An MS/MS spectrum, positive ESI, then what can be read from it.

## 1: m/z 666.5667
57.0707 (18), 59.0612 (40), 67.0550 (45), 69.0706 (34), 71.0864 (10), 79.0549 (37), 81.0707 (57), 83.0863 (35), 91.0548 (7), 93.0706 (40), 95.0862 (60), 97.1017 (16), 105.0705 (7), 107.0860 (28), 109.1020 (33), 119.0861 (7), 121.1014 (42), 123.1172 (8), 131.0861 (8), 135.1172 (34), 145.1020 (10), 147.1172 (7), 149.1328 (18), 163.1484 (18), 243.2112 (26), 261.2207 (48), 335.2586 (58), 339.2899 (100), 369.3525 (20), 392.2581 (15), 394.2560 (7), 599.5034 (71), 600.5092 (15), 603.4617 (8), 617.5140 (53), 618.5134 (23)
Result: Ion formula C40H76NO6+; adduct and structure open. Likely class: Glycerolipids. Retention 8.5 min.
Peak formulas, by exact mass: m/z 57.0707 C4H9+ | m/z 67.0550 C5H7+ | m/z 69.0706 C5H9+ | m/z 71.0864 C5H11+ | m/z 79.0549 C6H7+ | m/z 81.0707 C6H9+ | m/z 83.0863 C6H11+ | m/z 91.0548 C7H7+ | m/z 93.0706 C7H9+ | m/z 95.0862 C7H11+ | m/z 97.1017 C7H13+ | m/z 105.0705 C8H9+ | m/z 107.0860 C8H11+ | m/z 109.1020 C8H13+ | m/z 119.0861 C9H11+ | m/z 121.1014 C9H13+ | m/z 123.1172 C9H15+ | m/z 131.0861 C10H11+ | m/z 135.1172 C10H15+ | m/z 145.1020 C11H13+ | m/z 147.1172 C11H15+ | m/z 149.1328 C11H17+ | m/z 163.1484 C12H19+ | m/z 243.2112 C18H27+ | m/z 261.2207 C18H29O+ | m/z 335.2586 C21H35O3+ | m/z 339.2899 C21H39O3+ | m/z 599.5034 C39H67O4+ (loss of CH9NO2) | m/z 617.5140 C39H69O5+ (loss of CH7NO) | m/z 618.5134 C38H68NO5+ (loss of C2H8O)

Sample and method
Sample origin: Homo sapiens
Preparation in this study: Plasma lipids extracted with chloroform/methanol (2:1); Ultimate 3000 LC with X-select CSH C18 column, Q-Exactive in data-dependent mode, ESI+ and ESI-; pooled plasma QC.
Extract: chloroform/methanol (2:1)
Material: plasma
Dataset: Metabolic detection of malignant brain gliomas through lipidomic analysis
Keywords: Malignant brain gliomas, Lipidomics
Accession: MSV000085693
